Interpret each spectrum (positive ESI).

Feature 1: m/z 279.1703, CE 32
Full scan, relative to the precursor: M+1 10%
261.1481	88
243.1369	65
237.1230	31
233.1649	47 (C14H21N2O+ loss of CH2O2)
223.0752	26
208.8820	34
203.1075	46 (C13H15O2+ loss of C2H8N2O)
201.1276	26
185.0954	36
175.1234	80 (C11H15N2+)
157.1013	26
149.0237	202 (C8H5O3+)
148.1127	69 (C10H14N+)
132.1017	44 (C6H14NO2+)
122.0613	36
120.0811	999 (C8H10N+)
93.0706	30
86.0965	68 (C5H12N+)
Interpretation: C15H23N2O3+; most likely C15H22N2O3 as [M+H]+. No structure assigned. Class: Carboxylic acids and derivatives. RT 397 s.

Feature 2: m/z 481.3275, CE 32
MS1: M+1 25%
481.3276	999 (C26H45N2O6+ precursor)
463.3197	13
437.3350	12
436.3060	341 (C25H42NO5+ loss of CH3NO)
420.3104	7
418.2963	31 (C25H40NO4+ loss of CH5NO2)
352.2490	50 (C20H34NO4+)
334.2384	25 (C20H32NO3+)
306.2067	22 (C18H28NO3+)
222.1492	18 (C13H20NO2+)
130.0857	8
86.0964	15 (C5H12N+)
84.0809	33 (C5H10N+)
Interpretation: Best ion formula, uncertain: C26H45N2O6+. RT 401 s.

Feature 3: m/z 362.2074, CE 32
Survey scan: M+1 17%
362.2072	268 (C19H28N3O4+ precursor)
249.1234	892 (C13H17N2O3+)
243.1340	170 (C11H19N2O4+)
233.1661	21
215.1510	21
130.0500	228 (C5H8NO3+)
120.0809	999 (C8H10N+)
86.0965	195 (C5H12N+)
84.0443	22
Interpretation: Best ion formula, uncertain: C19H28N3O4+. RT 406 s.

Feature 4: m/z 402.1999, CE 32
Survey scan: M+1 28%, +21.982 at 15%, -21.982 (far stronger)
402.1996	999 (C19H29N3NaO5+ precursor)
397.1338	11
384.1884	44 (C19H27N3NaO4+ loss of H2O)
358.1736	25 (C17H25N3NaO4+ loss of C2H4O)
340.2000	79 (C18H27N3NaO2+ loss of CH2O3)
301.1513	184
283.1409	84 (C15H20N2NaO2+)
198.0927	19
198.0527	284 (C10H9NNaO2+)
188.0692	35 (C9H11NNaO2+)
154.8518	11
142.0702	18
142.0473	239 (C4H9NNaO3+)
120.0804	11
86.9718	10
Interpretation: C19H29N3NaO5+; most likely C19H29N3O5 as [M+Na]+. No structure assigned. RT 408 s.
Ranked candidates for C19H29N3O5 [M+Na]+: Leu-Phe-Thr, CC(C)CC(N)C(=O)NC(Cc1ccccc1)C(=O)NC(C(=O)O)C(C)O 0.07; Ile-Phe-Thr, CCC(C)C(N)C(=O)NC(Cc1ccccc1)C(=O)NC(C(=O)O)C(C)O 0.04; none of these 0.89

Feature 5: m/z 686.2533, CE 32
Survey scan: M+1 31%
686.2523	200 (C29H36N9O11+ precursor)
482.1630	175 (C18H24N7O9+)
457.1833	138
368.1197	46
367.1365	133
350.1123	55
349.1261	144 (C14H17N6O5+)
271.1040	37
263.0776	39
253.0933	304 (C10H13N4O4+)
235.0820	90
225.0967	38
191.0935	35
181.1089	48 (C8H13N4O+)
156.0770	67 (C6H10N3O2+)
110.0714	999 (C5H8N3+)
86.0962	60 (C5H12N+)
84.0444	49 (C4H6NO+)
Interpretation: C29H36N9O11+; most likely C29H35N9O11 as [M+H]+. No structure assigned. RT 410 s.
Ranked candidates for C29H35N9O11 [M+H]+: NC(=O)CC(N)C(=O)NC(CC(=O)O)C(=O)NC(Cc1cnc[nH]1)C(=O)NC(CC(=O)O)C(=O)NC(Cc1c[nH]c2ccccc12)C(=O)O (in silico) 0.11; none of these 0.89

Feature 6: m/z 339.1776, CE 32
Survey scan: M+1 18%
339.1779	999 (C16H28NaO6+ precursor)
321.1673	313 (C16H26NaO5+ loss of H2O)
303.1561	57
285.1440	18
277.1412	19 (C14H22NaO4+ loss of C2H6O2)
Interpretation: Composition C16H28NaO6+; not identified further. RT 411 s.
Ranked candidates for C16H28O6 [M+Na]+: CC(O)CCCC(O)C=CC1C(O)CC(O)C1CCC(=O)O 0.20; 2,3,4,5-tetranor-thromboxane B1, CCCCCC(O)C=CC1OC(O)CC(O)C1CCC(=O)O 0.09; none of these 0.71

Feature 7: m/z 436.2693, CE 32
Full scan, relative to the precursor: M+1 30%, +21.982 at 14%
436.2696	999 (C24H38NO6+ precursor)
418.2602	107 (C24H36NO5+ loss of H2O)
400.2486	64 (C24H34NO4+ loss of 2 H2O)
372.2524	28 (C23H34NO3+ loss of CH2O2 + H2O)
371.2213	23 (C23H31O4+ loss of CH7NO2)
353.2115	33 (C23H29O3+ loss of CH9NO3)
320.1873	66
302.1732	22
285.1436	19
284.1682	19
269.1547	24
223.1126	20 (C16H15O+)
192.1010	35
110.0711	30
99.0799	29 (C6H11O+)
84.0805	18 (C5H10N+)
81.0700	79 (C6H9+)
70.0653	59 (C4H8N+)
Interpretation: Composition C24H38NO6+; not identified further. RT 413 s.

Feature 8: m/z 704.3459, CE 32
486.2197	194
468.2103	280 (C20H30N5O8+)
440.2162	240 (C21H32N2O8+•)
373.1360	300 (C14H21N4O8+)
355.1246	791
240.0977	655 (C10H14N3O4+)
229.1169	150 (C8H15N5O3+•)
212.1029	193 (C9H14N3O3+)
201.1242	168 (C9H17N2O3+)
185.1644	124 (C10H21N2O+)
129.1003	127
129.0661	505 (C5H9N2O2+)
110.0718	216 (C5H8N3+)
102.0554	224 (C4H8NO2+)
101.0712	152 (C4H9N2O+)
86.0964	999 (C5H12N+)
84.0445	553 (C4H6NO+)
72.0809	235 (C4H10N+)
Interpretation: C29H50N7O13+; most likely C29H49N7O13 as [M+H]+. No structure assigned. RT 413 s.

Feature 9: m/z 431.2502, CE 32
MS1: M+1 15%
431.2521	388 (C19H35N4O7+ precursor)
367.2336	89 (C18H31N4O4+ loss of CH2O2 + H2O)
318.1665	244 (C13H24N3O6+)
300.1557	373 (C13H22N3O5+)
283.1314	41
282.1469	40
272.1595	128
254.1496	116 (C12H20N3O3+)
229.1184	527 (C10H17N2O4+)
203.1391	140 (C9H19N2O3+)
187.0713	301 (C7H11N2O4+)
183.1140	77 (C9H15N2O2+)
159.0768	426 (C6H11N2O3+)
142.0510	50
141.0665	41 (C6H9N2O2+)
132.1022	208 (C6H14NO2+)
131.1190	70 (C6H15N2O+)
86.0965	999 (C5H12N+)
Interpretation: C19H35N4O7+; most likely C19H34N4O7 as [M+H]+. No structure assigned. RT 415 s.

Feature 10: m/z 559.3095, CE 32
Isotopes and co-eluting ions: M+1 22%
442.2299	98 (C19H32N5O7+)
346.1972	182 (C15H28N3O6+)
313.1871	409
296.1609	32
295.1766	31
254.1500	39
247.1294	57
229.1184	553 (C10H17N2O4+)
214.1188	810 (C9H16N3O3+)
201.1235	183 (C9H17N2O3+)
186.1239	999 (C8H16N3O2+)
183.1128	86 (C9H15N2O2+)
169.0972	170 (C8H13N2O2+)
141.1024	160 (C7H13N2O+)
127.0867	125 (C6H11N2O+)
118.0862	31
102.0550	39
72.0809	573 (C4H10N+)
Interpretation: C24H43N6O9+; most likely C24H42N6O9 as [M+H]+. No structure assigned. RT 416 s.
Ranked candidates for C24H42N6O9 [M+H]+: CC(C)C(NC(=O)C(CCC(=O)O)NC(=O)C(NC(=O)C(NC(=O)C(N)CC(N)=O)C(C)C)C(C)C)C(=O)O (in silico) 0.15; none of these 0.85

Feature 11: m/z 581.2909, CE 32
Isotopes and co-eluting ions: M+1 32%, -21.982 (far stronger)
581.2913	999 (C24H42N6NaO9+ precursor)
564.2661	48 (C24H39N5NaO9+ loss of NH3)
482.2226	529 (C19H33N5NaO8+ loss of C5H9NO)
465.1953	69 (C19H30N4NaO8+)
464.2124	44 (C19H31N5NaO7+)
436.2169	68 (C18H31N5NaO6+)
353.1793	166
336.1519	34 (C11H22N5O7+)
335.1695	45
307.1739	177
254.1110	138 (C9H17N3NaO4+)
208.1054	83 (C8H15N3NaO2+)
136.0751	48 (C8H10NO+)
120.0812	37 (C8H10N+)
110.0718	38 (C5H8N3+)
86.0964	40 (C5H12N+)
84.0445	43 (C4H6NO+)
72.0809	46 (C4H10N+)
Interpretation: C24H42N6NaO9+; most likely C24H42N6O9 as [M+Na]+. No structure assigned. RT 417 s.
Ranked candidates for C24H42N6O9 [M+Na]+: CC(C)C(NC(=O)C(CCC(=O)O)NC(=O)C(NC(=O)C(NC(=O)C(N)CC(N)=O)C(C)C)C(C)C)C(=O)O (in silico) 0.18; none of these 0.82

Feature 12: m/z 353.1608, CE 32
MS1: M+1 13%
353.1608	999 (C19H21N4O3+ precursor)
335.1521	11
278.1914	13
278.1283	111 (C17H16N3O+ loss of C2H5NO2)
260.1028	148 (C13H14N3O3+ loss of C6H7N)
252.1135	269 (C15H14N3O+)
250.1329	47
232.1082	90 (C12H14N3O2+)
195.1319	18
195.0917	345 (C13H11N2+)
186.1021	70 (C11H12N3+)
159.0763	62 (C6H11N2O3+)
131.0817	84 (C5H11N2O2+)
110.0712	11
102.0551	44 (C4H8NO2+)
92.0493	11
85.0759	11
56.0497	25 (C3H6N+)
Interpretation: Best formula C19H20N4O3 as [M+H]+; not identified further. RT 417 s.

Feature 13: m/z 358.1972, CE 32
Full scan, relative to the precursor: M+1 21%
302.7916	22
243.1338	417 (C11H19N2O4+)
229.1547	418 (C11H21N2O3+)
197.1283	31
130.0499	21
116.0707	999 (C5H10NO2+)
86.0965	825 (C5H12N+)
84.0442	31
70.0653	113 (C4H8N+)
Interpretation: C16H28N3O6+; most likely C16H27N3O6 as [M+H]+. No structure assigned. Class: Carboxylic acids and derivatives. RT 418 s.
Ranked candidates for C16H27N3O6 [M+H]+: CCC(C)C(NC(=O)C(CO)NC(C)=O)C(=O)N1CCCC1C(=O)O (in silico) 0.12; none of these 0.88

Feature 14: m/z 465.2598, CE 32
465.2595	999 (C24H37N2O7+ precursor)
448.2333	70 (C24H34NO7+ loss of NH3)
447.2488	59 (C24H35N2O6+ loss of H2O)
430.2208	39
421.2715	46 (C23H37N2O5+ loss of CO2)
420.2367	29
419.2540	23 (C23H35N2O5+ loss of CH2O2)
402.2287	41 (C23H32NO5+ loss of CH5NO2)
350.2335	49 (C20H32NO4+)
234.1497	26 (C14H20NO2+)
232.1327	35 (C14H18NO2+)
230.1172	36 (C14H16NO2+)
223.1077	51 (C11H15N2O3+)
129.1021	30 (C6H13N2O+)
87.0552	45 (C3H7N2O+)
86.0965	48 (C5H12N+)
72.0809	60 (C4H10N+)
69.0698	20 (C5H9+)
Interpretation: Composition C24H37N2O7+; not identified further. RT 418 s.

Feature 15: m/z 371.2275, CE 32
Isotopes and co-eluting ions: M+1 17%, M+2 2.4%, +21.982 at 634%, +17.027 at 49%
371.2327	73
327.2028	24
221.1403	25
177.1125	191 (C8H17O4+)
133.0861	719 (C6H13O3+)
89.0598	999 (C4H9O2+)
87.0442	32
Interpretation: Composition C16H35O9+; not identified further. RT 419 s.

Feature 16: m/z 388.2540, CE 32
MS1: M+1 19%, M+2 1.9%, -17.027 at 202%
371.2281	506 (C16H35O9+ loss of NH3)
327.2051	45
283.1764	32
221.1391	48
177.1458	22
177.1124	334 (C8H17O4+ (piece *CCOCCOCCOCCO))
133.0861	884 (C6H13O3+ (piece *CCOCCOCCO))
89.0598	999 (C4H9O2+ (piece *CCOCCO))
87.0444	31
Interpretation: Octaethylene glycol, OCCOCCOCCOCCOCCOCCOCCOCCO; C16H34O9, [M+NH4]+. No standard was run. Class: Organooxygen compounds. RT 419 s.
Ranked candidates for C16H34O9 [M+NH4]+: Octaethylene glycol, OCCOCCOCCOCCOCCOCCOCCOCCO 0.92; none of these 0.08

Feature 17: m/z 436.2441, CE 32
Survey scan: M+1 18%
436.2440	999 (C22H34N3O6+ precursor)
430.2465	17
418.2331	59 (C22H32N3O5+ loss of H2O)
392.2500	18
390.2382	232 (C21H32N3O4+ loss of CH2O2)
372.2259	40 (C18H32N2O6+•)
320.8085	16
235.1727	19
222.1593	24 (C12H20N3O+)
156.0773	95 (C6H10N3O2+)
121.0630	20
112.0872	21 (C5H10N3+)
110.0712	349 (C5H8N3+)
95.0601	41 (C5H7N2+)
93.0448	20 (C5H5N2+)
84.0808	25 (C5H10N+)
72.0807	30 (C4H10N+)
70.0650	18 (C4H8N+)
Interpretation: C22H34N3O6+; most likely C22H33N3O6 as [M+H]+. No structure assigned. RT 421 s.

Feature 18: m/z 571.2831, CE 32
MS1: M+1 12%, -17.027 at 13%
571.2822	470 (C23H39N8O9+ precursor)
553.2736	269 (C23H37N8O8+ loss of H2O)
536.2455	293 (C23H34N7O8+ loss of H2O + NH3)
312.1292	235 (C11H22NO9+)
240.0961	253
216.0983	295 (C8H14N3O4+)
198.0873	305 (C8H12N3O3+)
136.0756	696 (C8H10NO+)
129.0664	367 (C5H9N2O2+)
110.0717	710 (C5H8N3+)
102.0553	268 (C4H8NO2+)
101.0711	570 (C4H9N2O+)
86.0964	999 (C5H12N+)
84.0808	238 (C5H10N+)
84.0445	959 (C4H6NO+)
72.0809	421 (C4H10N+)
70.0653	242 (C4H8N+)
60.0445	320 (C2H6NO+)
Interpretation: C23H39N8O9+; most likely C23H38N8O9 as [M+H]+. No structure assigned. RT 430 s.

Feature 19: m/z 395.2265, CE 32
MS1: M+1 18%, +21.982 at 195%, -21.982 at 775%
395.2267	999 (C17H32N4NaO5+ precursor)
377.2169	25 (C17H30N4NaO4+ loss of H2O)
282.1959	10
282.1425	461 (C11H21N3NaO4+)
264.1317	69 (C11H19N3NaO3+)
236.1370	48 (C10H19N3NaO2+)
169.0584	145 (C5H10N2NaO3+)
152.0319	44 (C5H7NNaO3+)
151.0479	55 (C5H8N2NaO2+)
123.0531	73 (C4H8N2NaO+)
Interpretation: C17H32N4NaO5+; most likely C17H32N4O5 as [M+Na]+. No structure assigned. RT 431 s.

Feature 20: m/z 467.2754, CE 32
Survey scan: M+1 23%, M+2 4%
467.2755	999 (C24H39N2O7+ precursor)
450.2516	41
449.2642	51 (C24H37N2O6+ loss of H2O)
432.2375	25 (C24H34NO6+ loss of H2O + NH3)
423.2866	26 (C23H39N2O5+ loss of CO2)
422.2543	22 (C23H36NO6+ loss of CH3NO)
421.2728	20
404.2433	45 (C23H34NO5+ loss of CH5NO2)
386.2322	73 (C23H32NO4+ loss of CH7NO3)
352.2495	43 (C20H34NO4+)
317.2116	19 (C20H29O3+)
274.1435	21 (C16H20NO3+)
236.1651	25 (C14H22NO2+)
234.1510	18
124.0398	20 (C6H6NO2+)
87.0556	36 (C3H7N2O+)
69.0700	19 (C5H9+)
51.9159	25
Interpretation: Best ion formula, uncertain: C24H39N2O7+. RT 431 s.

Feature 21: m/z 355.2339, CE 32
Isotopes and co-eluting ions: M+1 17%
355.2349	383 (C17H31N4O4+ precursor)
242.1502	56 (C11H20N3O3+)
224.1394	326 (C11H18N3O2+)
196.1446	999 (C10H18N3O+)
86.0966	47 (C5H12N+)
83.0604	326 (C4H7N2+)
Interpretation: Best ion formula, uncertain: C17H31N4O4+. RT 431 s.

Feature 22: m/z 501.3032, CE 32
483.2927	288 (C22H39N6O6+ loss of H2O)
353.1818	224 (C16H25N4O5+)
257.1241	207 (C10H17N4O4+)
245.1861	215 (C12H25N2O3+)
240.0977	354 (C10H14N3O4+)
239.1137	350
211.1190	169 (C9H15N4O2+)
201.1237	511 (C9H17N2O3+)
146.0924	195 (C5H12N3O2+)
129.1016	141 (C6H13N2O+)
129.0664	309 (C5H9N2O2+)
128.0819	258 (C5H10N3O+)
110.0714	333 (C5H8N3+)
101.0711	129 (C4H9N2O+)
88.0393	137 (C3H6NO2+)
86.0965	999 (C5H12N+)
84.0808	170 (C5H10N+)
84.0445	285 (C4H6NO+)
Interpretation: C22H41N6O7+; most likely C22H40N6O7 as [M+H]+. No structure assigned. RT 433 s.

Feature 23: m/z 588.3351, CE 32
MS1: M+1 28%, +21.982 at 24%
457.2405	399 (C19H33N6O7+)
373.2447	247 (C17H33N4O5+)
355.2340	274
344.1565	966 (C13H22N5O6+)
327.1290	195
242.1500	184 (C11H20N3O3+)
216.0980	999 (C8H14N3O4+)
214.1549	206 (C10H20N3O2+)
197.1292	207 (C10H17N2O2+)
196.1445	180 (C10H18N3O+)
181.0609	245 (C8H9N2O3+)
132.1019	293 (C6H14NO2+)
110.0714	202 (C5H8N3+)
105.0660	668 (C3H9N2O2+)
101.0710	865 (C4H9N2O+)
86.0965	393 (C5H12N+)
84.0445	364 (C4H6NO+)
60.0447	325 (C2H6NO+)
Interpretation: C25H46N7O9+; most likely C25H45N7O9 as [M+H]+. No structure assigned. Class: Carboxylic acids and derivatives. RT 434 s.

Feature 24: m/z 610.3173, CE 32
610.3177	999 (C25H45N7NaO9+ precursor)
497.2337	274 (C19H34N6NaO8+)
488.2422	130
451.2281	79 (C18H32N6NaO6+)
384.1490	285
366.1354	53 (C8H21N7NaO8+)
354.1381	56
338.1419	74
256.0908	91 (C8H15N3NaO5+)
238.0810	107
129.1021	57 (C6H13N2O+)
120.0815	65 (C8H10N+)
110.0715	204 (C5H8N3+)
101.0710	126 (C4H9N2O+)
86.0965	294 (C5H12N+)
84.0812	61 (C5H10N+)
84.0445	201 (C4H6NO+)
70.0654	73 (C4H8N+)
Interpretation: C25H45N7NaO9+; most likely C25H45N7O9 as [M+Na]+. No structure assigned. Another ion of the same compound would help confirm this. RT 435 s.

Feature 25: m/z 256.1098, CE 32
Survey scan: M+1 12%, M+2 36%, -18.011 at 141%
256.1084	53 (C13H19ClNO2+ precursor)
242.9287	49
241.9485	29
238.1561	34
238.0995	999 (C13H17ClNO+ loss of H2O)
214.9304	27
196.9194	54
184.0526	52 (C9H11ClNO+ loss of C4H8O)
167.0499	92
167.0223	33
166.0434	87
139.0311	68 (C8H8Cl+)
131.0729	51
72.0808	25
Interpretation: Composition C13H19ClNO2+; not identified further. Another ion of the same compound would help confirm this. RT 436 s.

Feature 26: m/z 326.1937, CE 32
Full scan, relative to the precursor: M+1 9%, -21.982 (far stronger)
326.1958	99 (C15H29NNaO5+ precursor)
302.8080	50
267.1203	999 (C12H20NaO5+ loss of C3H9N)
156.0770	52
137.0464	55
136.0746	41
98.9837	55
Interpretation: Composition C15H29NNaO5+; not identified further. Another ion of the same compound would help confirm this. RT 436 s.

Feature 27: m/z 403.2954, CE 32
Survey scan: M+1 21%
403.2972	999 (C24H39N2O3+ precursor)
386.2682	139 (C24H36NO3+ loss of NH3)
332.2227	238 (C20H30NO3+ loss of C4H9N)
276.2209	28
259.1965	56
206.1567	47
205.1447	24
203.1543	23 (C13H19N2+)
186.1277	30 (C13H16N+)
182.1518	19
174.1290	47
172.1143	29
160.1117	25 (C11H14N+)
129.1028	21 (C6H13N2O+)
120.0814	35 (C8H10N+)
84.0810	38 (C5H10N+)
72.0811	89 (C4H10N+)
Interpretation: Composition C24H39N2O3+; not identified further. RT 438 s.

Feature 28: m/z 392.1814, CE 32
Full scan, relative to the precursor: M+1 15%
374.2332	33
278.1756	24
277.1188	255 (C14H17N2O4+)
263.1391	336 (C14H19N2O3+)
259.1090	24
231.1122	23
149.0239	49 (C8H5O3+)
120.0809	999 (C8H10N+)
116.0707	639 (C5H10NO2+)
70.0653	69 (C4H8N+)
Interpretation: C19H26N3O6+; most likely C19H25N3O6 as [M+H]+. No structure assigned. RT 440 s.
Ranked candidates for C19H25N3O6 [M+H]+: NC(CCC(=O)NC(Cc1ccccc1)C(=O)N1CCCC1C(=O)O)C(=O)O (in silico) 0.20; none of these 0.80

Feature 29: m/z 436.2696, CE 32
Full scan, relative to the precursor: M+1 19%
436.2701	999 (C24H38NO6+ precursor)
418.2587	112 (C24H36NO5+ loss of H2O)
400.2512	68
382.2347	27 (C21H34O6+•)
353.2101	31 (C23H29O3+ loss of CH9NO3)
348.4186	21
320.1862	25 (C18H26NO4+)
302.7868	22
302.1795	21
192.1028	22 (C11H14NO2+)
174.8631	24
110.0716	53
84.0449	18 (C4H6NO+)
81.0702	58 (C6H9+)
70.0651	75 (C4H8N+)
69.0697	23 (C5H9+)
Interpretation: Composition C24H38NO6+; not identified further. RT 445 s.

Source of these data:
Mass spectrometer: Thermo Q Exactive HF-X Orbitrap
Study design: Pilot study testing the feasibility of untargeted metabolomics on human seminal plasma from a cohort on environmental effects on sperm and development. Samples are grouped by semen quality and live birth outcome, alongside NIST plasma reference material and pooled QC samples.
Run type: pooled QC
Sample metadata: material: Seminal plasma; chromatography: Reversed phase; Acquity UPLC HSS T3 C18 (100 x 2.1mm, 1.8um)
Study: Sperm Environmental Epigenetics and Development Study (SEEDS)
